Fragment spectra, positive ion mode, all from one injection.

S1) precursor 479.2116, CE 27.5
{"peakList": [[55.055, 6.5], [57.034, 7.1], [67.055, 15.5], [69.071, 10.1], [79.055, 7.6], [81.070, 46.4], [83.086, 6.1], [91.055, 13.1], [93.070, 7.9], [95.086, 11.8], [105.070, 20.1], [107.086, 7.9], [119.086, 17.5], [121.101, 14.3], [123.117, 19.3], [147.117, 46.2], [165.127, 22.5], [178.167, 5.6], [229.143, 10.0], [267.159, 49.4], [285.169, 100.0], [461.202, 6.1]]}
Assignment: Ion C21H35O12+, likely [M+H]+ of C21H34O12; structure open. Confidence 0.82.
Peak assignments: 55.055 C4H7+; 57.034 C3H5O+; 67.055 C5H7+; 69.071 C5H9+; 79.055 C6H7+; 81.070 C6H9+; 83.086 C6H11+; 91.055 C7H7+; 93.070 C7H9+; 95.086 C7H11+; 105.070 C8H9+; 107.086 C8H11+; 119.086 C9H11+; 121.101 C9H13+; 123.117 C9H15+; 147.117 C11H15+; 165.127 C11H17O+; 229.143 C12H21O4+; 267.159 C15H23O4+; 285.169 C15H25O5+; 461.202 C21H33O11+

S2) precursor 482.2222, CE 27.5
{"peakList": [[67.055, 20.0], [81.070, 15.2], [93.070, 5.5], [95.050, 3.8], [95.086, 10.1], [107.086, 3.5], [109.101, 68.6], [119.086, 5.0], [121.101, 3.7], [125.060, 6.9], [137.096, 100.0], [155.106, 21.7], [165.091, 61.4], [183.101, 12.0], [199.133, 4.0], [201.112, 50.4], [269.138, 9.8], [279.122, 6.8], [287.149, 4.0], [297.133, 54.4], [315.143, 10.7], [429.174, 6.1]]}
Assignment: Ion C20H36NO12+, likely [M+NH4]+ of C20H32O12; structure open. Confidence 0.96.
Peak assignments: 67.055 C5H7+; 81.070 C6H9+; 93.070 C7H9+; 95.086 C7H11+; 109.101 C8H13+; 119.086 C9H11+; 125.060 C7H9O2+; 137.096 C9H13O+; 155.106 C9H15O2+; 165.091 C10H13O2+; 183.101 C10H15O3+; 199.133 C11H19O3+; 201.112 C10H17O4+; 269.138 C14H21O5+; 287.149 C14H23O6+; 315.143 C15H23O7+

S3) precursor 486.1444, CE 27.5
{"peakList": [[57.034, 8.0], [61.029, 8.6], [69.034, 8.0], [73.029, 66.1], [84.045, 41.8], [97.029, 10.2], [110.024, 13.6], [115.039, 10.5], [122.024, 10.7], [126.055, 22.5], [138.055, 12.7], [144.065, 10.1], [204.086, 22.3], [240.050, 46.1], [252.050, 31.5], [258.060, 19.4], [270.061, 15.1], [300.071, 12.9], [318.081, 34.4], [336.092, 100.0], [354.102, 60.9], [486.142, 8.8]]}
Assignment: The ion is C17H28NO15+. Confidence 0.94.
Peak assignments: 57.034 C3H5O+; 61.029 C2H5O2+; 69.034 C4H5O+; 73.029 C3H5O2+; 84.045 C4H6NO+; 97.029 C5H5O2+; 110.024 C5H4NO2+; 115.039 C5H7O3+; 122.024 C6H4NO2+; 126.055 C6H8NO2+; 138.055 C7H8NO2+; 144.065 C6H10NO3+; 204.086 C8H14NO5+; 240.050 C10H10NO6+; 252.050 C11H10NO6+; 258.060 C10H12NO7+; 318.081 C12H16NO9+; 336.092 C12H18NO10+; 354.102 C12H20NO11+; 486.142 C17H28NO15+ (precursor)

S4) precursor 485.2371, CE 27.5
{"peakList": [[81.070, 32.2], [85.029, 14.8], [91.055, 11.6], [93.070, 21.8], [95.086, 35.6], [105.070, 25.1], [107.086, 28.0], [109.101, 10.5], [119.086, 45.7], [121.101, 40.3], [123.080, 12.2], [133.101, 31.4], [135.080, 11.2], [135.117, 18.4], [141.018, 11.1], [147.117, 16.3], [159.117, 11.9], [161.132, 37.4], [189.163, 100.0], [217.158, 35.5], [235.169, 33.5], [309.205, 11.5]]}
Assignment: The ion is C24H37O10+. Confidence 0.97.
Peak assignments: 81.070 C6H9+; 85.029 C4H5O2+; 91.055 C7H7+; 93.070 C7H9+; 95.086 C7H11+; 105.070 C8H9+; 107.086 C8H11+; 109.101 C8H13+; 119.086 C9H11+; 121.101 C9H13+; 123.080 C8H11O+; 133.101 C10H13+; 135.080 C9H11O+; 135.117 C10H15+; 141.018 C6H5O4+; 147.117 C11H15+; 159.117 C12H15+; 161.132 C12H17+; 189.163 C14H21+; 217.158 C15H21O+; 235.169 C15H23O2+; 309.205 C18H29O4+

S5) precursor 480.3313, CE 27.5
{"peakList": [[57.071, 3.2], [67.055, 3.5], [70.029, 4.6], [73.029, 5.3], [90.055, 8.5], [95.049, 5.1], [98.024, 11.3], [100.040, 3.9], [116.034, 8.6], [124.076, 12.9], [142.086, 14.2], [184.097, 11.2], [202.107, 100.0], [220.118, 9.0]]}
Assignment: The ion is C27H46NO6+. Confidence 1.00.
Peak assignments: 70.029 C3H4NO+; 73.029 C3H5O2+; 90.055 C3H8NO2+; 95.049 C6H7O+; 98.024 C4H4NO2+; 116.034 C4H6NO3+; 124.076 C7H10NO+; 142.086 C7H12NO2+; 184.097 C9H14NO3+; 202.107 C9H16NO4+; 220.118 C9H18NO5+

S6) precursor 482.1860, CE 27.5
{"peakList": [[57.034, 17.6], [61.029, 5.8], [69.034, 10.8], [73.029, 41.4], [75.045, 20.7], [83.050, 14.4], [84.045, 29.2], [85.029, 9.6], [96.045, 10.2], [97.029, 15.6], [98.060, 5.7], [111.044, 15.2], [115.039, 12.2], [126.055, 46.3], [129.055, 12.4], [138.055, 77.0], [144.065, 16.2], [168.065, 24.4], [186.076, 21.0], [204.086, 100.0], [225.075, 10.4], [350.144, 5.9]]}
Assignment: The ion is C19H32NO13+. Likely class: Organooxygen compounds. Confidence 1.00.
Peak assignments: 57.034 C3H5O+; 61.029 C2H5O2+; 69.034 C4H5O+; 73.029 C3H5O2+; 75.045 C3H7O2+; 83.050 C5H7O+; 84.045 C4H6NO+; 85.029 C4H5O2+; 96.045 C5H6NO+; 97.029 C5H5O2+; 98.060 C5H8NO+; 111.044 C6H7O2+; 115.039 C5H7O3+; 126.055 C6H8NO2+; 129.055 C6H9O3+; 138.055 C7H8NO2+; 144.065 C6H10NO3+; 168.065 C8H10NO3+; 186.076 C8H12NO4+; 204.086 C8H14NO5+; 225.075 C11H13O5+; 350.144 C14H24NO9+

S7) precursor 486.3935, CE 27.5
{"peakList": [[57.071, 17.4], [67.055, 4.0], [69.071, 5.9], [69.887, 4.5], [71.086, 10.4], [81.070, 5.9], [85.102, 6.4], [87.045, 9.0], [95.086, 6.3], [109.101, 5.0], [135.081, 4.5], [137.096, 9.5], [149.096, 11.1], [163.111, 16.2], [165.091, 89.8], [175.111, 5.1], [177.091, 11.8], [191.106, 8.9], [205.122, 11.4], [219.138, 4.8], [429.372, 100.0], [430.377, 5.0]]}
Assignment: The ion is C31H52NO3+. Likely class: Prenol lipids. Confidence 0.95.
Peak assignments: 57.071 C4H9+; 67.055 C5H7+; 69.071 C5H9+; 71.086 C5H11+; 81.070 C6H9+; 85.102 C6H13+; 87.045 C4H7O2+; 95.086 C7H11+; 109.101 C8H13+; 135.081 C9H11O+; 137.096 C9H13O+; 149.096 C10H13O+; 163.111 C11H15O+; 165.091 C10H13O2+; 175.111 C12H15O+; 177.091 C11H13O2+; 191.106 C12H15O2+; 205.122 C13H17O2+; 219.138 C14H19O2+; 429.372 C29H49O2+

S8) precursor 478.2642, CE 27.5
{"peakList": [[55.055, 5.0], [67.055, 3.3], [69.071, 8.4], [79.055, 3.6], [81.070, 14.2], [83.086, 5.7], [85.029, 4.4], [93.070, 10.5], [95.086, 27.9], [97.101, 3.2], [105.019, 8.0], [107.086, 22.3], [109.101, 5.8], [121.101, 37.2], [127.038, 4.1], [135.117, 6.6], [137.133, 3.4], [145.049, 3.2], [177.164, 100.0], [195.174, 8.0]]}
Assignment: Ion C22H40NO10+, likely [M+NH4]+ of C22H36O10; structure open. Confidence 0.98.
Peak assignments: 55.055 C4H7+; 69.071 C5H9+; 81.070 C6H9+; 83.086 C6H11+; 85.029 C4H5O2+; 93.070 C7H9+; 95.086 C7H11+; 105.019 C3H5O4+; 107.086 C8H11+; 109.101 C8H13+; 121.101 C9H13+; 127.038 C6H7O3+; 135.117 C10H15+; 177.164 C13H21+; 195.174 C13H23O+

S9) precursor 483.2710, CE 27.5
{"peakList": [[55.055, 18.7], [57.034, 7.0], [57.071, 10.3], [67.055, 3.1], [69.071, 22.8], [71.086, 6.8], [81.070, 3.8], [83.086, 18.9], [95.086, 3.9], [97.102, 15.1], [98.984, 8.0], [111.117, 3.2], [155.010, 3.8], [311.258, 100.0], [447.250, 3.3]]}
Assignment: Ion C22H44O9P+, likely [M+H]+ of C22H43O9P; structure open. Likely class: Glycerophospholipids. Confidence 0.98.
Peak assignments: 55.055 C4H7+; 57.034 C3H5O+; 57.071 C4H9+; 69.071 C5H9+; 71.086 C5H11+; 83.086 C6H11+; 97.102 C7H13+; 98.984 H4O4P+; 311.258 C19H35O3+

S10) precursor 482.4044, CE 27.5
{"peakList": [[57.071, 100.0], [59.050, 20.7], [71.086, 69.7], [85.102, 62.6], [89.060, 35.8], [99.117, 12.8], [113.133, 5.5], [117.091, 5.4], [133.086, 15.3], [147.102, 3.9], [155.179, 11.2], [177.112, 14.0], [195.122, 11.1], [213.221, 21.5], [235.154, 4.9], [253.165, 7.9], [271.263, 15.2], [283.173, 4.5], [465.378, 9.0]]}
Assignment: Ion C25H56NO7+, likely [M+NH4]+ of C25H52O7; structure open. Confidence 0.95.
Structure candidates for C25H52O7 [M+NH4]+, most likely first: 0.21 CCCCCCCCCCOCC(C)OCC(C)OCC(C)OCCOCCOCCO (in silico); 0.03 CCCCCCCCCCCCCOCCOCCOCCOCCOCCOCCO; 0.76 not listed
Peak assignments: 57.071 C4H9+; 59.050 C3H7O+; 71.086 C5H11+; 85.102 C6H13+; 99.117 C7H15+; 113.133 C8H17+; 117.091 C6H13O2+; 155.179 C11H23+; 195.122 C8H19O5+; 213.221 C14H29O+; 235.154 C11H23O5+; 253.165 C11H25O6+; 465.378 C25H53O7+

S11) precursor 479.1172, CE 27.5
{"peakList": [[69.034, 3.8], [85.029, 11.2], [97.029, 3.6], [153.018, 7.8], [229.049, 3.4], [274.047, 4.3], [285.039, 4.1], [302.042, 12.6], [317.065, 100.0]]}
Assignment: Isorhamnetin-3-O-glucoside, C22H22O12, [M+H]+, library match (level 2). SMILES COc1cc(-c2oc3cc(O)cc(O)c3c(=O)c2OC2OC(CO)C(O)C(O)C2O)ccc1O No standard was run, so an isomer is possible.
Peak assignments: 69.034 C4H5O+; 85.029 C4H5O2+; 97.029 C5H5O2+; 153.018 C7H5O4+; 229.049 C13H9O4+; 285.039 C15H9O6+; 302.042 C15H10O7+•; 317.065 C16H13O7+

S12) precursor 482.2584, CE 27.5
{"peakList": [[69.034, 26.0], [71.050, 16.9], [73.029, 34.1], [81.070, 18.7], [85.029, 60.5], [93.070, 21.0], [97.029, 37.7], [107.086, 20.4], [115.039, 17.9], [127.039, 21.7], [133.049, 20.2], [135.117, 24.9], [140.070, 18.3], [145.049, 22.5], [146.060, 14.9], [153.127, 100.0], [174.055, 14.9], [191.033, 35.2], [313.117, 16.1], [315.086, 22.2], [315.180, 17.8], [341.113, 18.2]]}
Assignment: The ion is C21H40NO11+. Confidence 1.00.
Peak assignments: 69.034 C4H5O+; 71.050 C4H7O+; 73.029 C3H5O2+; 81.070 C6H9+; 85.029 C4H5O2+; 93.070 C7H9+; 97.029 C5H5O2+; 107.086 C8H11+; 115.039 C5H7O3+; 127.039 C6H7O3+; 133.049 C5H9O4+; 135.117 C10H15+; 145.049 C6H9O4+; 153.127 C10H17O+; 174.055 C10H8NO2+; 191.033 C10H7O4+; 315.180 C16H27O6+

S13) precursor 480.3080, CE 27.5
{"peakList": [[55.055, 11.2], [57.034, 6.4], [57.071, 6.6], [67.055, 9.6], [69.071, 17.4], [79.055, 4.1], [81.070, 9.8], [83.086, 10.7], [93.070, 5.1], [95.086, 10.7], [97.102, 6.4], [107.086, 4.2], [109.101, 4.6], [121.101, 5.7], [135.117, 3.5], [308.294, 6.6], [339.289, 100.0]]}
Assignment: Fragments are those of a lysophosphatidylethanolamine. Mass fits LPE 18:1, C23H46NO7P, as [M+H]+.
Peak assignments: 55.055 C4H7+; 57.034 C3H5O+; 57.071 C4H9+; 67.055 C5H7+; 69.071 C5H9+; 79.055 C6H7+; 81.070 C6H9+; 83.086 C6H11+; 93.070 C7H9+; 95.086 C7H11+; 97.102 C7H13+; 107.086 C8H11+; 109.101 C8H13+; 121.101 C9H13+; 308.294 C20H38NO+; 339.289 C21H39O3+

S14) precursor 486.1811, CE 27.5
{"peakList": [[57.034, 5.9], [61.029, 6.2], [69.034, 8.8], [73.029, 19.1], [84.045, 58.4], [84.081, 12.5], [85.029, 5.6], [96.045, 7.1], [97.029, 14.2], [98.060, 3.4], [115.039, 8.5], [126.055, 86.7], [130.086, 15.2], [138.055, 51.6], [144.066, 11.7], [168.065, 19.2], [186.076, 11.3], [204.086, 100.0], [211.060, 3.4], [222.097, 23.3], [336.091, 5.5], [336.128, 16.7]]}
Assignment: The ion is C18H32NO14+. Likely class: Organooxygen compounds. Confidence 1.00.
Peak assignments: 57.034 C3H5O+; 61.029 C2H5O2+; 69.034 C4H5O+; 73.029 C3H5O2+; 84.045 C4H6NO+; 84.081 C5H10N+; 85.029 C4H5O2+; 96.045 C5H6NO+; 97.029 C5H5O2+; 115.039 C5H7O3+; 126.055 C6H8NO2+; 130.086 C6H12NO2+; 138.055 C7H8NO2+; 144.066 C6H10NO3+; 168.065 C8H10NO3+; 186.076 C8H12NO4+; 204.086 C8H14NO5+; 222.097 C8H16NO6+; 336.128 C13H22NO9+

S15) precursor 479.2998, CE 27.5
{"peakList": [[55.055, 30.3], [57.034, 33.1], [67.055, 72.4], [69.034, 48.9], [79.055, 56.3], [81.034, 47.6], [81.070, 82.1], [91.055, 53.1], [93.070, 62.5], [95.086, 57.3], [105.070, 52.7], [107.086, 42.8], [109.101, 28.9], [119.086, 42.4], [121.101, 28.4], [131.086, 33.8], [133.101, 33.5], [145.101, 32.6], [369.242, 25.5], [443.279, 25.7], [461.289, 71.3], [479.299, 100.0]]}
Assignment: The ion is C27H43O7+. Confidence 0.93.
Peak assignments: 55.055 C4H7+; 57.034 C3H5O+; 67.055 C5H7+; 69.034 C4H5O+; 79.055 C6H7+; 81.034 C5H5O+; 81.070 C6H9+; 91.055 C7H7+; 93.070 C7H9+; 95.086 C7H11+; 105.070 C8H9+; 107.086 C8H11+; 109.101 C8H13+; 119.086 C9H11+; 121.101 C9H13+; 131.086 C10H11+; 133.101 C10H13+; 145.101 C11H13+; 369.242 C24H33O3+; 443.279 C27H39O5+; 461.289 C27H41O6+; 479.299 C27H43O7+ (precursor)

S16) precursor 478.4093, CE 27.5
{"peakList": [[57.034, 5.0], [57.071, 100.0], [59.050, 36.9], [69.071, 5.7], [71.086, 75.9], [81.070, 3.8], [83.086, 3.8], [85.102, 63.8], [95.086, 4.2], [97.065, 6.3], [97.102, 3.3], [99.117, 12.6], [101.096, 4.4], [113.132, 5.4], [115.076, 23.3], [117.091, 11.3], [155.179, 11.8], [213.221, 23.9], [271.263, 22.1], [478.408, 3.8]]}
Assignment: Ion C26H56NO6+, likely [M+NH4]+ of C26H52O6; structure open. Likely class: Organooxygen compounds. Confidence 0.98.
Peak assignments: 57.034 C3H5O+; 57.071 C4H9+; 59.050 C3H7O+; 69.071 C5H9+; 71.086 C5H11+; 85.102 C6H13+; 95.086 C7H11+; 97.065 C6H9O+; 99.117 C7H15+; 101.096 C6H13O+; 113.132 C8H17+; 115.076 C6H11O2+; 117.091 C6H13O2+; 155.179 C11H23+; 213.221 C14H29O+; 271.263 C17H35O2+; 478.408 C26H56NO6+ (precursor)

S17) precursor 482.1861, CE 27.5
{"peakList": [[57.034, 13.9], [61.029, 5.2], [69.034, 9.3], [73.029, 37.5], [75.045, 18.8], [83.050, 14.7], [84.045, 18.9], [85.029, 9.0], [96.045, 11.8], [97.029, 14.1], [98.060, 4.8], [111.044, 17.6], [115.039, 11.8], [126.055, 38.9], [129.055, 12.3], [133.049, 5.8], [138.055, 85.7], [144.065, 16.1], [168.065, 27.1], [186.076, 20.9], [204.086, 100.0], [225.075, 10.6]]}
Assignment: The ion is C19H32NO13+. Likely class: Organooxygen compounds. Confidence 1.00.
Peak assignments: 57.034 C3H5O+; 61.029 C2H5O2+; 69.034 C4H5O+; 73.029 C3H5O2+; 75.045 C3H7O2+; 83.050 C5H7O+; 84.045 C4H6NO+; 85.029 C4H5O2+; 96.045 C5H6NO+; 97.029 C5H5O2+; 98.060 C5H8NO+; 111.044 C6H7O2+; 115.039 C5H7O3+; 126.055 C6H8NO2+; 129.055 C6H9O3+; 133.049 C5H9O4+; 138.055 C7H8NO2+; 144.065 C6H10NO3+; 168.065 C8H10NO3+; 186.076 C8H12NO4+; 204.086 C8H14NO5+; 225.075 C11H13O5+

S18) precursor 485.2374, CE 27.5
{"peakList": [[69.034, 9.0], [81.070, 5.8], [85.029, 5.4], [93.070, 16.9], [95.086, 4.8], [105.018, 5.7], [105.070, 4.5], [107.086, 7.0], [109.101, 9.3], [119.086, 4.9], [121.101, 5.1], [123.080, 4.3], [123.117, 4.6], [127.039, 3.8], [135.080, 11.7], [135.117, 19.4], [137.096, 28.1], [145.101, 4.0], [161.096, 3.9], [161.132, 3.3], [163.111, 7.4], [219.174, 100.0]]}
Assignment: The ion is C24H37O10+. Likely class: Prenol lipids. Confidence 1.00.
Peak assignments: 69.034 C4H5O+; 81.070 C6H9+; 85.029 C4H5O2+; 93.070 C7H9+; 95.086 C7H11+; 105.018 C3H5O4+; 105.070 C8H9+; 107.086 C8H11+; 109.101 C8H13+; 119.086 C9H11+; 121.101 C9H13+; 123.080 C8H11O+; 123.117 C9H15+; 135.080 C9H11O+; 135.117 C10H15+; 137.096 C9H13O+; 145.101 C11H13+; 163.111 C11H15O+; 219.174 C15H23O+

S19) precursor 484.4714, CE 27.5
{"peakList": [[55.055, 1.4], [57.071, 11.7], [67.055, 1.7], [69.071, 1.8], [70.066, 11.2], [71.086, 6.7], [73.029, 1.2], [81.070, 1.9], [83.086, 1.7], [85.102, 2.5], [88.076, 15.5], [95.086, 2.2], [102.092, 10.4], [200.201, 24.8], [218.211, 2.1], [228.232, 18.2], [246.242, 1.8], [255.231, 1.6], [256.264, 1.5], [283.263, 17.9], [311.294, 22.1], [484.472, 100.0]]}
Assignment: The ion is C30H62NO3+. Confidence 0.97.
Peak assignments: 55.055 C4H7+; 57.071 C4H9+; 67.055 C5H7+; 69.071 C5H9+; 71.086 C5H11+; 73.029 C3H5O2+; 81.070 C6H9+; 83.086 C6H11+; 85.102 C6H13+; 95.086 C7H11+; 200.201 C12H26NO+; 218.211 C12H28NO2+; 228.232 C14H30NO+; 246.242 C14H32NO2+; 255.231 C16H31O2+; 256.264 C16H34NO+; 283.263 C18H35O2+; 311.294 C20H39O2+; 484.472 C30H62NO3+ (precursor)

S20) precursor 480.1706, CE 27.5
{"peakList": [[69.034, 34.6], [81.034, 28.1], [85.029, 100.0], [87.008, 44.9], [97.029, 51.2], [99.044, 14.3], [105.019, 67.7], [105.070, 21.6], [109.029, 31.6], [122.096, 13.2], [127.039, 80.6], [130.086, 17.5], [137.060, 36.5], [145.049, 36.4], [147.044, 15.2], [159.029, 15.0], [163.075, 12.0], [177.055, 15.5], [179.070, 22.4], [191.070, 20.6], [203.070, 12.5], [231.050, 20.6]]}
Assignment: Tentative composition C19H30NO13+. Confidence 0.70.
Peak assignments: 69.034 C4H5O+; 81.034 C5H5O+; 85.029 C4H5O2+; 87.008 C3H3O3+; 97.029 C5H5O2+; 99.044 C5H7O2+; 105.019 C3H5O4+; 105.070 C8H9+; 109.029 C6H5O2+; 127.039 C6H7O3+; 137.060 C8H9O2+; 145.049 C6H9O4+; 147.044 C9H7O2+; 159.029 C6H7O5+; 163.075 C10H11O2+; 177.055 C10H9O3+; 179.070 C10H11O3+; 191.070 C11H11O3+; 203.070 C12H11O3+; 231.050 C9H11O7+

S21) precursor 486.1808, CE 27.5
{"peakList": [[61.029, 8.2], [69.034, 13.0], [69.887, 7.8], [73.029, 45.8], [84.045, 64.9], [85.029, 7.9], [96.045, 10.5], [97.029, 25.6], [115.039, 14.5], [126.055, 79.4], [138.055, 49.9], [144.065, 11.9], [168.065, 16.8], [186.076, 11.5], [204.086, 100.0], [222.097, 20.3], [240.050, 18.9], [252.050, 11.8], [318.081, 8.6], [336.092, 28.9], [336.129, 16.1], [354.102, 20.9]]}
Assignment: Ion C18H32NO14+, likely [M+H]+ of C18H31NO14; structure open. Likely class: Organooxygen compounds. Confidence 0.97.
Peak assignments: 61.029 C2H5O2+; 69.034 C4H5O+; 73.029 C3H5O2+; 84.045 C4H6NO+; 85.029 C4H5O2+; 96.045 C5H6NO+; 97.029 C5H5O2+; 115.039 C5H7O3+; 126.055 C6H8NO2+; 138.055 C7H8NO2+; 144.065 C6H10NO3+; 168.065 C8H10NO3+; 186.076 C8H12NO4+; 204.086 C8H14NO5+; 222.097 C8H16NO6+; 240.050 C10H10NO6+; 252.050 C11H10NO6+; 336.092 C12H18NO10+; 336.129 C13H22NO9+; 354.102 C12H20NO11+

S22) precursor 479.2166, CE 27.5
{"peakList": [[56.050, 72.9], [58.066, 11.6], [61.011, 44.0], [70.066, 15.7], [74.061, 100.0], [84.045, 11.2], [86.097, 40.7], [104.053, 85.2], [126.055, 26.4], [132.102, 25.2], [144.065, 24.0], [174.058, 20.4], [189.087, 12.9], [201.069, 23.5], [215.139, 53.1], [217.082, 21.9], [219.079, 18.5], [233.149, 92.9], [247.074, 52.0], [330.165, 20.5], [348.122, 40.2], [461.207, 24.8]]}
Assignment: Ion C19H35N4O8S+, likely [M+H]+ of C19H34N4O8S; structure open. Confidence 1.00.
Structure candidates for C19H34N4O8S [M+H]+, most likely first: 0.13 CSCCC(N)C(=O)NC(CC(=O)O)C(=O)NC(C(=O)NC(CC(C)C)C(=O)O)C(C)O (in silico); 0.04 CCC(C)C(NC(=O)C(NC(=O)C(CC(=O)O)NC(=O)C(N)CCSC)C(C)O)C(=O)O (in silico); 0.83 not listed
Peak assignments: 56.050 C3H6N+; 58.066 C3H8N+; 61.011 C2H5S+; 70.066 C4H8N+; 74.061 C3H8NO+; 84.045 C4H6NO+; 86.097 C5H12N+; 104.053 C4H10NS+; 126.055 C6H8NO2+; 132.102 C6H14NO2+; 144.065 C6H10NO3+; 174.058 C7H12NO2S+; 189.087 C7H13N2O4+; 201.069 C8H13N2O2S+; 215.139 C10H19N2O3+; 217.082 C8H13N2O5+; 233.149 C10H21N2O4+; 330.165 C18H24N3OS+; 348.122 C13H22N3O6S+; 461.207 C19H33N4O7S+

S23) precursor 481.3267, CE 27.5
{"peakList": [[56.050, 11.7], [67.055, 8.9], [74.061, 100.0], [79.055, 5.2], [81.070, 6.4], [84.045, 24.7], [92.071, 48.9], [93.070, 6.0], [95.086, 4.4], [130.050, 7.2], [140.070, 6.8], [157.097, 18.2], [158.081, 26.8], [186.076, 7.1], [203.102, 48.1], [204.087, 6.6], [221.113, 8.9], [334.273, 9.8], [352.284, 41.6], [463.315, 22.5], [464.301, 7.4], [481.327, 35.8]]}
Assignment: Level 4: C26H45N2O6+.
Peak assignments: 56.050 C3H6N+; 67.055 C5H7+; 74.061 C3H8NO+; 79.055 C6H7+; 81.070 C6H9+; 84.045 C4H6NO+; 92.071 C3H10NO2+; 93.070 C7H9+; 95.086 C7H11+; 130.050 C5H8NO3+; 140.070 C7H10NO2+; 157.097 C7H13N2O2+; 158.081 C7H12NO3+; 186.076 C8H12NO4+; 203.102 C8H15N2O4+; 204.087 C8H14NO5+; 221.113 C8H17N2O5+; 352.284 C21H38NO3+; 463.315 C26H43N2O5+; 464.301 C26H42NO6+; 481.327 C26H45N2O6+ (precursor)

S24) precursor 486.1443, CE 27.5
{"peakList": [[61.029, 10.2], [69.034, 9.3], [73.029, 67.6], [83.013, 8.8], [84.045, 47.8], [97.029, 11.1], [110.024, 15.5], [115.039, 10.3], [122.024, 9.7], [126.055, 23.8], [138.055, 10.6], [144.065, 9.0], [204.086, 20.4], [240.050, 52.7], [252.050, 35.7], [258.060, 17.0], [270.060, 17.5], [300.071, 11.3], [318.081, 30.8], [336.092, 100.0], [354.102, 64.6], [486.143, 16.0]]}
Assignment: The ion is C17H28NO15+. Confidence 0.94.
Peak assignments: 61.029 C2H5O2+; 69.034 C4H5O+; 73.029 C3H5O2+; 83.013 C4H3O2+; 84.045 C4H6NO+; 97.029 C5H5O2+; 110.024 C5H4NO2+; 115.039 C5H7O3+; 122.024 C6H4NO2+; 126.055 C6H8NO2+; 138.055 C7H8NO2+; 144.065 C6H10NO3+; 204.086 C8H14NO5+; 240.050 C10H10NO6+; 252.050 C11H10NO6+; 258.060 C10H12NO7+; 318.081 C12H16NO9+; 336.092 C12H18NO10+; 354.102 C12H20NO11+; 486.143 C17H28NO15+ (precursor)

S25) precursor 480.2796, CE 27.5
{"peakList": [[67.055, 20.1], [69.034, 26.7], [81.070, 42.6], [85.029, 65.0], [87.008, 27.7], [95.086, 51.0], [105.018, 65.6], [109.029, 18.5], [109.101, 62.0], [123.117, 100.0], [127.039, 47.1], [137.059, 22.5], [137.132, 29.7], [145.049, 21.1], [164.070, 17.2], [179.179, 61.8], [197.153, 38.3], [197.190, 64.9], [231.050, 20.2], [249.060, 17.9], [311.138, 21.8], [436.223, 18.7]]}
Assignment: Ion C22H42NO10+, likely [M+NH4]+ of C22H38O10; structure open. Confidence 0.94.
Peak assignments: 67.055 C5H7+; 69.034 C4H5O+; 81.070 C6H9+; 85.029 C4H5O2+; 87.008 C3H3O3+; 95.086 C7H11+; 105.018 C3H5O4+; 109.029 C6H5O2+; 109.101 C8H13+; 123.117 C9H15+; 127.039 C6H7O3+; 137.059 C8H9O2+; 137.132 C10H17+; 145.049 C6H9O4+; 164.070 C9H10NO2+; 179.179 C13H23+; 197.153 C12H21O2+; 197.190 C13H25O+; 231.050 C9H11O7+; 249.060 C9H13O8+

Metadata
Species named by the depositors: Pithecellobium dulce
Acquired on: Q Exactive
Title: Reference metabolome of Pithecellobium dulce, several tissues, redundant spectra removed
